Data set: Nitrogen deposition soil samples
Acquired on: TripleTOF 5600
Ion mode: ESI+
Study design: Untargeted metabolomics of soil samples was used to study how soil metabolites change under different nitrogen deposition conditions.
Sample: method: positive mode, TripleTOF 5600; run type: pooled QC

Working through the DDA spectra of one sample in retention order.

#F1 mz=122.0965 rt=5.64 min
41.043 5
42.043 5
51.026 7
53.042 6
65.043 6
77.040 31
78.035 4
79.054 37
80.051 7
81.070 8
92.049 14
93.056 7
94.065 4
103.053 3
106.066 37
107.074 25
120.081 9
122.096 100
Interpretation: Ion C8H12N+, likely [M+H]+ of C8H11N; structure open. Class: Pyridines and derivatives. (p = 0.94).
Peak formulas, by exact mass: 77.040 C6H5+ (loss of C2H7N); 78.035 C5H4N+ (loss of C3H8); 79.054 C6H7+ (loss of C2H5N); 80.051 C5H6N+ (loss of C3H6); 81.070 C6H9+ (loss of C2H3N); 92.049 C6H6N+ (loss of C2H6); 94.065 C6H8N+ (loss of C2H4); 106.066 C7H8N+ (loss of CH4); 122.096 precursor
Chance of each structure for C8H11N [M+H]+: 2,4,6-Trimethylpyridine, Cc1cc(C)nc(C)c1: 34%; 2,3,6-trimethylpyridine, Cc1ccc(C)c(C)n1: 6%; not listed: 60%

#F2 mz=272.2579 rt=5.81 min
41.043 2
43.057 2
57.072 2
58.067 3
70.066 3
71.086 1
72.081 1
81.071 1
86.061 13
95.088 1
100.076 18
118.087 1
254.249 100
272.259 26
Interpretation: Ion formula C16H34NO2+; adduct and structure open. Possibly formed in the source. (p = 1.00).
Peak formulas, by exact mass: 86.061 C4H8NO+ (loss of C12H26O); 100.076 C5H10NO+ (loss of C11H24O); 254.249 C16H32NO+ (loss of H2O); 272.259 precursor

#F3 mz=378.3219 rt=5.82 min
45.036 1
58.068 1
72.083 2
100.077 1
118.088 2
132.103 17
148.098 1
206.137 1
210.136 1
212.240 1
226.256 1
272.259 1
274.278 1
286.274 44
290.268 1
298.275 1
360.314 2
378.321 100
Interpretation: Ion formula C20H44NO5+; adduct and structure open. (p = 0.97).
Peak formulas, by exact mass: 132.103 C6H14NO2+; 286.274 C17H36NO2+ (loss of C3H8O3); 360.314 C20H42NO4+ (loss of H2O); 378.321 precursor
Chance of each structure for C20H44NO5 [M]+: CCCCCCCCCCCC[N+](CCO)(CC(O)CO)CC(O)CO (in silico): 20%; not listed: 80%

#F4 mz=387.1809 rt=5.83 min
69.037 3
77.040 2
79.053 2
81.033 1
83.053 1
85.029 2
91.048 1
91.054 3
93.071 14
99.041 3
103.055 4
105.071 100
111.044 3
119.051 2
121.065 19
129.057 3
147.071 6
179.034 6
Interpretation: Ion C22H27O6+, likely [M+H]+ of C22H26O6; structure open. (p = 0.90).
Peak formulas, by exact mass: 93.071 C7H9+; 103.055 C8H7+; 105.071 C8H9+; 121.065 C8H9O+; 179.034 C9H7O4+
Chance of each structure for C22H26O6 [M+H]+: Cc1ccc(C2OC3COC(c4ccc(C)cc4)OC3C(C(O)CO)O2)cc1: 51%; Cc1ccc(C2OCC(C3OC(c4ccc(C)cc4)OC3C(O)CO)O2)cc1: 5%; Cc1ccc(C2OCC(C(O)C(O)C3COC(c4ccc(C)cc4)O3)O2)cc1: 4%; not listed: 40%

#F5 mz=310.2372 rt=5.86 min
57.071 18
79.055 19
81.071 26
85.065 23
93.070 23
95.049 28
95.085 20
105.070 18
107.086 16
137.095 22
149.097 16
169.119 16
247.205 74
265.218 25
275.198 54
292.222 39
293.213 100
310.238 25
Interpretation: Ion formula C18H32NO3+; adduct and structure open. (p = 0.98).
Peak formulas, by exact mass: 57.071 C4H9+; 79.055 C6H7+; 81.071 C6H9+; 85.065 C5H9O+; 93.070 C7H9+; 95.049 C6H7O+; 95.085 C7H11+; 105.070 C8H9+; 107.086 C8H11+; 149.097 C10H13O+ (loss of C8H19NO2); 247.205 C17H27O+ (loss of CH5NO2); 265.218 C17H29O2+ (loss of CH3NO); 293.213 C18H29O3+ (loss of NH3); 310.238 precursor

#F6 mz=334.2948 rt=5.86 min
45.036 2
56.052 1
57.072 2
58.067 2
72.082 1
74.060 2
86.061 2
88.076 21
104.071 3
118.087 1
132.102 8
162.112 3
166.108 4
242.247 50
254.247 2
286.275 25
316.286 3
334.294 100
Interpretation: Ion C18H40NO4+, likely [M+H]+ of C18H39NO4; structure open. Class: Organonitrogen compounds. (p = 0.93).
Peak formulas, by exact mass: 86.061 C4H8NO+; 88.076 C4H10NO+; 104.071 C4H10NO2+; 132.102 C6H14NO2+; 162.112 C7H16NO3+ (loss of C11H24O); 166.108 C6H16NO4+ (loss of C12H24); 242.247 C15H32NO+ (loss of C3H8O3); 254.247 C16H32NO+ (loss of C2H8O3); 286.275 C17H36NO2+ (loss of CH4O2); 316.286 C18H38NO3+ (loss of H2O); 334.294 precursor
Chance of each structure for C18H39NO4 [M+H]+: CCCCCCCCCCCC[N+]([O-])(CCO)CCOCCO (in silico): 12%; 3-[2,3-dihydroxypropyl(dodecyl)amino]propane-1,2-diol, CCCCCCCCCCCCN(CC(O)CO)CC(O)CO: 11%; not listed: 77%

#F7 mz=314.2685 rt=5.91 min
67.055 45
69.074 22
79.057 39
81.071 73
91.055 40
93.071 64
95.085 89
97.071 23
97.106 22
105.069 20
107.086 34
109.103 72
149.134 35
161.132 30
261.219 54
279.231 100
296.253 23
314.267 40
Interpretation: Ion formula C18H36NO3+; adduct and structure open. (p = 1.00).
Peak formulas, by exact mass: 67.055 C5H7+; 81.071 C6H9+; 91.055 C7H7+; 93.071 C7H9+; 95.085 C7H11+; 105.069 C8H9+; 107.086 C8H11+; 109.103 C8H13+; 149.134 C11H17+ (loss of C7H19NO3); 161.132 C12H17+ (loss of C6H19NO3); 279.231 C18H31O2+ (loss of H2O + NH3); 314.267 precursor

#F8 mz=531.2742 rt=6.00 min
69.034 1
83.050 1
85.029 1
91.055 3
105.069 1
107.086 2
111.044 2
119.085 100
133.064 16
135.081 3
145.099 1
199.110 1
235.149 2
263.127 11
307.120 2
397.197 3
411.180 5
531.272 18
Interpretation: Unknown.

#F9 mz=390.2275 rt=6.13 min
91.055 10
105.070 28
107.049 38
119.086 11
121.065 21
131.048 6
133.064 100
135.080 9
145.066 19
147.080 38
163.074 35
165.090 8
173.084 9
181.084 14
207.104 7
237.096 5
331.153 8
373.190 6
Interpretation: Ion formula C22H32NO5+; adduct and structure open. (p = 0.99).
Peak formulas, by exact mass: 91.055 C7H7+; 105.070 C8H9+; 107.049 C7H7O+; 119.086 C9H11+; 121.065 C8H9O+; 131.048 C9H7O+; 133.064 C9H9O+; 135.080 C9H11O+; 147.080 C10H11O+; 163.074 C10H11O2+; 165.090 C10H13O2+; 331.153 C19H23O5+ (loss of C3H9N)

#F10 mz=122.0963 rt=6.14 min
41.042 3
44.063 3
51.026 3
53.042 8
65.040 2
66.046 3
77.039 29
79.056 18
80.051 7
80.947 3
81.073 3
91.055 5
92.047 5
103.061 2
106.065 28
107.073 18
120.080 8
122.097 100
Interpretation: Ion C8H12N+, likely [M+H]+ of C8H11N; structure open. Class: Pyridines and derivatives. (p = 0.99).
Peak formulas, by exact mass: 65.040 C5H5+ (loss of C3H7N); 77.039 C6H5+ (loss of C2H7N); 79.056 C6H7+ (loss of C2H5N); 91.055 C7H7+ (loss of CH5N); 106.065 C7H8N+ (loss of CH4); 122.097 precursor
Chance of each structure for C8H11N [M+H]+: 2,4,6-Trimethylpyridine, Cc1cc(C)nc(C)c1: 28%; 2,3,6-trimethylpyridine, Cc1ccc(C)c(C)n1: 6%; 2,3,5-Trimethylpyridine, Cc1cnc(C)c(C)c1: 4%; not listed: 62%

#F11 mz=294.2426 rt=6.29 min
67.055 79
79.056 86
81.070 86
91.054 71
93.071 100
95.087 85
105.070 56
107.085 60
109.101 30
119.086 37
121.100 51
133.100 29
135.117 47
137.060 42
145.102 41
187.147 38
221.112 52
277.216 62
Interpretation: Ion formula C18H32NO2+; adduct and structure open. (p = 0.97).
Peak formulas, by exact mass: 67.055 C5H7+; 81.070 C6H9+; 91.054 C7H7+; 93.071 C7H9+; 95.087 C7H11+ (loss of C11H21NO2); 105.070 C8H9+ (loss of C10H23NO2); 107.085 C8H11+ (loss of C10H21NO2); 109.101 C8H13+ (loss of C10H19NO2); 119.086 C9H11+ (loss of C9H21NO2); 121.100 C9H13+ (loss of C9H19NO2); 133.100 C10H13+ (loss of C8H19NO2); 135.117 C10H15+ (loss of C8H17NO2); 137.060 C8H9O2+ (loss of C10H23N); 145.102 C11H13+ (loss of C7H19NO2); 277.216 C18H29O2+ (loss of NH3)

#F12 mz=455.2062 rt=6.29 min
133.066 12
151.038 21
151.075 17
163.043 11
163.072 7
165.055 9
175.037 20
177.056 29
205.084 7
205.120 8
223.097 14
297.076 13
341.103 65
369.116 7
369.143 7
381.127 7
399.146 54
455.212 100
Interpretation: No confident match or formula.

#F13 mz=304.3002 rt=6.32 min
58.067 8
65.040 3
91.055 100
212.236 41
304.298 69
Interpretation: Benzododecinium, CCCCCCCCCCCC[N+](C)(C)Cc1ccccc1 or a close isomer (C21H38N, [M]+). Class: Benzene and substituted derivatives. (p = 0.96).
Peak formulas, by exact mass: 91.055 C7H7+; 212.236 C14H30N+ (loss of C7H8); 304.298 precursor
Chance of each structure for C21H38N [M]+: Benzododecinium, CCCCCCCCCCCC[N+](C)(C)Cc1ccccc1: 48%; not listed: 52%

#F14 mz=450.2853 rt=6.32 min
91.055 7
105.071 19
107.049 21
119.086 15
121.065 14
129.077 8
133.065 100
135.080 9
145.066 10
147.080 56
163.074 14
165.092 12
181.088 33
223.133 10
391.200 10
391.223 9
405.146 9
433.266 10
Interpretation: Ion formula C25H40NO6+; adduct and structure open. Class: Benzene and substituted derivatives. (p = 0.99).
Peak formulas, by exact mass: 91.055 C7H7+; 105.071 C8H9+; 107.049 C7H7O+; 119.086 C9H11+; 121.065 C8H9O+; 133.065 C9H9O+; 135.080 C9H11O+; 145.066 C10H9O+; 147.080 C10H11O+; 163.074 C10H11O2+; 165.092 C10H13O2+; 223.133 C13H19O3+

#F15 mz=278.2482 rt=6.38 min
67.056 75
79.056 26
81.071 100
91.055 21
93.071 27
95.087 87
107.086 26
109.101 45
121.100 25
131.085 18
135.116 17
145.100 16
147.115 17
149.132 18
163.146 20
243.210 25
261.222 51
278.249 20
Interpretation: Ion formula C18H32NO+; adduct and structure open. Class: Fatty Acyls. (p = 0.98).
Peak formulas, by exact mass: 67.056 C5H7+; 81.071 C6H9+ (loss of C12H23NO); 91.055 C7H7+ (loss of C11H25NO); 93.071 C7H9+ (loss of C11H23NO); 95.087 C7H11+ (loss of C11H21NO); 107.086 C8H11+ (loss of C10H21NO); 109.101 C8H13+ (loss of C10H19NO); 121.100 C9H13+ (loss of C9H19NO); 131.085 C10H11+ (loss of C8H21NO); 135.116 C10H15+ (loss of C8H17NO); 149.132 C11H17+ (loss of C7H15NO); 243.210 C18H27+ (loss of H2O + NH3); 261.222 C18H29O+ (loss of NH3); 278.249 precursor

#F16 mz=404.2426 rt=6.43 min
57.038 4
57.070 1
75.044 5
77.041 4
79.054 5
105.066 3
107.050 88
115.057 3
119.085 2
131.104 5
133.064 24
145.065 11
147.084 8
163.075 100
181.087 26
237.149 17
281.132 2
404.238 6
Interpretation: Ion formula C23H34NO5+; adduct and structure open. (p = 0.98).
Peak formulas, by exact mass: 75.044 C3H7O2+; 79.054 C6H7+; 107.050 C7H7O+; 133.064 C9H9O+; 145.065 C10H9O+; 163.075 C10H11O2+; 181.087 C10H13O3+; 237.149 C14H21O3+ (loss of C9H13NO2)

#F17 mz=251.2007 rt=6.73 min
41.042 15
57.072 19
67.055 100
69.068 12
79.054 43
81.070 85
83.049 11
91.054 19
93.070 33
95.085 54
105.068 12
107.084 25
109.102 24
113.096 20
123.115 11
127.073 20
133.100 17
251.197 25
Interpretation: Ion formula C16H27O2+; adduct and structure open. Class: Fatty Acyls. (p = 1.00).
Peak formulas, by exact mass: 67.055 C5H7+ (loss of C11H20O2); 79.054 C6H7+ (loss of C10H20O2); 81.070 C6H9+ (loss of C10H18O2); 83.049 C5H7O+ (loss of C11H20O); 91.054 C7H7+ (loss of C9H20O2); 93.070 C7H9+ (loss of C9H18O2); 95.085 C7H11+ (loss of C9H16O2); 109.102 C8H13+ (loss of C8H14O2); 113.096 C7H13O+ (loss of C9H14O)

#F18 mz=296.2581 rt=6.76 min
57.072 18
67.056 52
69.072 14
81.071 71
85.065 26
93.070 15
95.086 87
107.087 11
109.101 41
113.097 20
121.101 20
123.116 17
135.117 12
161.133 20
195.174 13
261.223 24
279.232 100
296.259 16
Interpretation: Ion formula C18H34NO2+; adduct and structure open. (p = 0.98).
Peak formulas, by exact mass: 67.056 C5H7+; 81.071 C6H9+; 85.065 C5H9O+; 93.070 C7H9+; 95.086 C7H11+; 107.087 C8H11+ (loss of C10H23NO2); 109.101 C8H13+ (loss of C10H21NO2); 113.097 C7H13O+ (loss of C11H21NO); 121.101 C9H13+ (loss of C9H21NO2); 123.116 C9H15+ (loss of C9H19NO2); 135.117 C10H15+ (loss of C8H19NO2); 161.133 C12H17+ (loss of C6H17NO2); 195.174 C13H23O+ (loss of C5H11NO); 261.223 C18H29O+ (loss of H2O + NH3); 279.232 C18H31O2+ (loss of NH3); 296.259 precursor

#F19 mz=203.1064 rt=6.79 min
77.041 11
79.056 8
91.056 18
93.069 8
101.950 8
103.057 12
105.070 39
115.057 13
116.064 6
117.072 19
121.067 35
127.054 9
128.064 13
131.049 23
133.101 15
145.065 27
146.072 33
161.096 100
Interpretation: Ion formula C13H15O2+; adduct and structure open. (p = 1.00).
Peak formulas, by exact mass: 93.069 C7H9+ (loss of C6H6O2); 105.070 C8H9+ (loss of C5H6O2); 127.054 C10H7+ (loss of C3H8O2); 131.049 C9H7O+ (loss of C4H8O); 133.101 C10H13+ (loss of C3H2O2); 145.065 C10H9O+ (loss of C3H6O); 161.096 C11H13O+ (loss of C2H2O)

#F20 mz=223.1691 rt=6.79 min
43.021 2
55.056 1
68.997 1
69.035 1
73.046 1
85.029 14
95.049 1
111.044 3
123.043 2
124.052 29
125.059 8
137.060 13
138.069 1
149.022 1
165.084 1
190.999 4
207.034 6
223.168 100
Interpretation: Ion C14H23O2+, likely [M+H]+ of C14H22O2; structure open. (p = 0.99).
Peak formulas, by exact mass: 85.029 C4H5O2+ (loss of C10H18); 111.044 C6H7O2+ (loss of C8H16); 123.043 C7H7O2+ (loss of C7H16); 125.059 C7H9O2+ (loss of C7H14); 137.060 C8H9O2+ (loss of C6H14); 223.168 precursor

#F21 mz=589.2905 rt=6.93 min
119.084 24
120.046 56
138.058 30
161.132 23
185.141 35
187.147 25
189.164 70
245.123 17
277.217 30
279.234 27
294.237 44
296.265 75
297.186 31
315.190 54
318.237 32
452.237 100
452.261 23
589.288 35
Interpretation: Not annotated.

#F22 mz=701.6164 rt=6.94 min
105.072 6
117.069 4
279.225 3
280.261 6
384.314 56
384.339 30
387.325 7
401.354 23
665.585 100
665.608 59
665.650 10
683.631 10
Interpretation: No confident match or formula.

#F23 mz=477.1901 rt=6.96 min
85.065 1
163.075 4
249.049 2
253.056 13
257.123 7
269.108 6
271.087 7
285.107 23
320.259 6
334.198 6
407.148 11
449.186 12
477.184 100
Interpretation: No confident match or formula.

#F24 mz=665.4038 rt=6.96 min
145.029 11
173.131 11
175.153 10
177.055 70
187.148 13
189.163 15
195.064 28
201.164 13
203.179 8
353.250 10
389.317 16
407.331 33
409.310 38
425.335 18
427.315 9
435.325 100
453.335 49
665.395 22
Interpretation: Ion C40H57O8+, likely [M+H]+ of C40H56O8; structure open. Class: Prenol lipids. (p = 0.95).
Peak formulas, by exact mass: 145.029 C9H5O2+; 173.131 C13H17+; 177.055 C10H9O3+; 187.148 C14H19+; 189.163 C14H21+; 195.064 C10H11O4+; 201.164 C15H21+; 203.179 C15H23+; 353.250 C24H33O2+; 407.331 C29H43O+; 409.310 C28H41O2+; 435.325 C30H43O2+; 453.335 C30H45O3+
Chance of each structure for C40H56O8 [M+H]+: 3-O-trans-Feruloyleuscaphic acid, COc1cc(C=CC(=O)OC2C(O)CC3(C)C(CCC4(C)C3CC=C3C5C(C(=O)O)(CCC(C)C5(C)O)CCC34C)C2(C)C)ccc1O: 8%; COc1cc(C=CC(=O)OCC2(C)C(O)CCC3(C)C2CCC2(C)C3CC=C3C4C(C(=O)O)(CCC(C)C4(C)O)CCC32C)ccc1O: 4%; not listed: 88%

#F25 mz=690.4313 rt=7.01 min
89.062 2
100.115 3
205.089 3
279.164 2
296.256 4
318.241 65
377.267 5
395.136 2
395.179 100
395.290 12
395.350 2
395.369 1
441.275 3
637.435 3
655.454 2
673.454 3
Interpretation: Unknown.

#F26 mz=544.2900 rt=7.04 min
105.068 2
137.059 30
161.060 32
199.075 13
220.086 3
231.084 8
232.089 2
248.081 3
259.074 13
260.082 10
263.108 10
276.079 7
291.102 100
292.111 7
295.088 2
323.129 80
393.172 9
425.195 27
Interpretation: Ion C30H42NO8+, likely [M+NH4]+ of C30H38O8; structure open. Class: 2-arylbenzofuran flavonoids. (p = 0.99).
Peak formulas, by exact mass: 137.059 C8H9O2+; 161.060 C10H9O2+; 199.075 C13H11O2+; 259.074 C18H11O2+; 263.108 C18H15O2+; 291.102 C19H15O3+; 292.111 C22H14N+; 323.129 C20H19O4+; 425.195 C25H29O6+ (loss of C5H13NO2)
Chance of each structure for C30H38O8 [M+NH4]+: COc1cc(C2Oc3c(OC)cc(C=CCOC(=O)CC(C)C)cc3C2COC(=O)CC(C)C)ccc1O: 49%; not listed: 51%

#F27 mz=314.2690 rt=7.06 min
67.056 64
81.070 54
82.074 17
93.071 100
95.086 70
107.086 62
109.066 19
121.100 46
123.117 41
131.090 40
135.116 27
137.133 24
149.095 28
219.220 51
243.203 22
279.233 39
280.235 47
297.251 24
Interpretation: Ion formula C18H36NO3+; adduct and structure open. (p = 0.99).
Peak formulas, by exact mass: 81.070 C6H9+; 93.071 C7H9+; 95.086 C7H11+; 107.086 C8H11+; 109.066 C7H9O+; 121.100 C9H13+ (loss of C9H23NO3); 123.117 C9H15+ (loss of C9H21NO3); 137.133 C10H17+ (loss of C8H19NO3); 279.233 C18H31O2+ (loss of H2O + NH3)

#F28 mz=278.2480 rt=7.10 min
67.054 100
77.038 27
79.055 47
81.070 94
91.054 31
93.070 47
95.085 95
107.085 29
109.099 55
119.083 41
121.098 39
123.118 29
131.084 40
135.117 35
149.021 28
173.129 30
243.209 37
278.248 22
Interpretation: Ion formula C18H32NO+; adduct and structure open. (p = 0.98).
Peak formulas, by exact mass: 67.054 C5H7+; 77.038 C6H5+; 79.055 C6H7+ (loss of C12H25NO); 81.070 C6H9+ (loss of C12H23NO); 91.054 C7H7+ (loss of C11H25NO); 93.070 C7H9+ (loss of C11H23NO); 95.085 C7H11+ (loss of C11H21NO); 107.085 C8H11+ (loss of C10H21NO); 123.118 C9H15+ (loss of C9H17NO); 135.117 C10H15+ (loss of C8H17NO); 243.209 C18H27+ (loss of H2O + NH3); 278.248 precursor

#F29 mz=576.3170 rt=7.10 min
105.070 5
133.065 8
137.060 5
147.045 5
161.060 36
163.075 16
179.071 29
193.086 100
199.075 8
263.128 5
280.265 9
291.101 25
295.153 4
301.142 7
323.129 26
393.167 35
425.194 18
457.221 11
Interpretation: Ion C31H46NO9+, likely [M+NH4]+ of C31H42O9; structure open. (p = 0.99).
Peak formulas, by exact mass: 105.070 C8H9+; 133.065 C9H9O+; 137.060 C8H9O2+; 147.045 C9H7O2+; 161.060 C10H9O2+; 163.075 C10H11O2+; 179.071 C10H11O3+; 193.086 C11H13O3+; 199.075 C13H11O2+; 263.128 C15H19O4+; 280.265 C18H34NO+; 291.101 C19H15O3+; 301.142 C18H21O4+; 457.221 C26H33O7+ (loss of C5H13NO2)
Chance of each structure for C31H42O9 [M+NH4]+: COc1cc(C(OC)C(COC(=O)CC(C)C)Oc2ccc(C=CCOC(=O)CC(C)C)cc2OC)ccc1O: 13%; not listed: 87%
